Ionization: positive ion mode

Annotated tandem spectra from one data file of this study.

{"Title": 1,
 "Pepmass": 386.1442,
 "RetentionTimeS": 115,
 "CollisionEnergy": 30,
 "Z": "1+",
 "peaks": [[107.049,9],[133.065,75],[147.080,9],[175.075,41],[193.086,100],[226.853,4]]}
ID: Likely formula C17H20O9 ([M+NH4]+, ion C17H24NO9+). Estimated probability 0.98.
Peaks:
m/z 193.086 C11H13O3+
m/z 175.075 C11H11O2+
m/z 147.080 C10H11O+
m/z 133.065 C9H9O+
m/z 107.049 C7H7O+

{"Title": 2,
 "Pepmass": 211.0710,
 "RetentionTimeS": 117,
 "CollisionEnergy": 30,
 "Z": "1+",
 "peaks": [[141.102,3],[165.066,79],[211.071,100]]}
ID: Likely formula C9H10N2O4 ([M+H]+, ion C9H11N2O4+). Likely class: Carboxylic acids and derivatives. Estimated probability 0.96.
Peaks:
m/z 211.071 C9H11N2O4+ precursor
m/z 165.066 C8H9N2O2+

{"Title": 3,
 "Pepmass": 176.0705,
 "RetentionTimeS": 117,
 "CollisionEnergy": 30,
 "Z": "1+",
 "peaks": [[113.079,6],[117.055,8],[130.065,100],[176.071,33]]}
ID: Likely formula C10H9NO2 ([M+H]+, ion C10H10NO2+). Estimated probability 0.93.
Peaks:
m/z 176.071 C10H10NO2+ precursor
m/z 130.065 C9H8N+

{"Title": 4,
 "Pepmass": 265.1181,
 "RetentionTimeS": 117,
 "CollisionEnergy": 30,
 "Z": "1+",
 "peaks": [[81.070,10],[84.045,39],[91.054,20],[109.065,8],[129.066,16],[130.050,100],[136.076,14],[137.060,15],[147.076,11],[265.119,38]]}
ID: Level 2: Phenylacetylglutamine | C13H16N2O4 | [M+H]+ | O=C(N)CCC(NC(=O)Cc1ccccc1)C(=O)O.
Peaks:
m/z 265.119 C13H17N2O4+ precursor
m/z 147.076 C5H11N2O3+
m/z 136.076 C8H10NO+
m/z 130.050 C5H8NO3+
m/z 129.066 C5H9N2O2+
m/z 91.054 C7H7+ benzyl/tropylium
m/z 84.045 C4H6NO+

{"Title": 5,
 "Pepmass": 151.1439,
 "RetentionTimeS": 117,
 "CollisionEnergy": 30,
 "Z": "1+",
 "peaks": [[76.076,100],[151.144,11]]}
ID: Ion formula C6H19N2O2+; adduct and structure open. Likely class: Organonitrogen compounds. Estimated probability 1.00.
Peaks:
m/z 151.144 C6H19N2O2+ precursor
m/z 76.076 C3H10NO+

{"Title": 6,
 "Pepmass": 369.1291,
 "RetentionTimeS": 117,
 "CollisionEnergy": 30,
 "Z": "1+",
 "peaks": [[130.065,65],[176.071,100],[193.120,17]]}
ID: Ion formula C16H21N2O8+; adduct and structure open. This ion alone may not settle the call. Estimated probability 0.92.
Peaks:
m/z 176.071 C10H10NO2+
m/z 130.065 C9H8N+

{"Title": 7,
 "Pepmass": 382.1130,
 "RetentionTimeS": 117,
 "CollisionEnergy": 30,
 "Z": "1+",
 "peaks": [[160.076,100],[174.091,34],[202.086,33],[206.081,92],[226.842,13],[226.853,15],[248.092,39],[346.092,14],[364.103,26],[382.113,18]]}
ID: Likely formula C17H19NO9 ([M+H]+, ion C17H20NO9+). Estimated probability 0.99.
Peaks:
m/z 382.113 C17H20NO9+ precursor
m/z 364.103 C17H18NO8+
m/z 346.092 C17H16NO7+
m/z 248.092 C13H14NO4+
m/z 206.081 C11H12NO3+
m/z 202.086 C12H12NO2+
m/z 174.091 C11H12NO+
m/z 160.076 C10H10NO+
Candidates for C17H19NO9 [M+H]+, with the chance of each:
COc1ccc2c(c1)c(CC(=O)O)cn2C1OC(C(=O)O)C(O)C(O)C1O (in silico): 0.12
Cc1[nH]c2ccc(O)cc2c1CC(=O)OC1OC(C(=O)O)C(O)C(O)C1O: 0.05
Cc1c(CC(=O)O)c2cc(O)ccc2n1C1OC(C(=O)O)C(O)C(O)C1O (in silico): 0.03
not listed: 0.80

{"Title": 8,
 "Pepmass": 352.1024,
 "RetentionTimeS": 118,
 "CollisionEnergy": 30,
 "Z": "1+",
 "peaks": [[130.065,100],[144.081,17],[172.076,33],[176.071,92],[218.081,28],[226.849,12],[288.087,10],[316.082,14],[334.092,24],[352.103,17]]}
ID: Ion formula C16H18NO8+; adduct and structure open. Estimated probability 1.00.
Peaks:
m/z 352.103 C16H18NO8+ precursor
m/z 334.092 C16H16NO7+
m/z 316.082 C16H14NO6+
m/z 288.087 C15H14NO5+
m/z 218.081 C12H12NO3+
m/z 176.071 C10H10NO2+
m/z 172.076 C11H10NO+
m/z 144.081 C10H10N+
m/z 130.065 C9H8N+
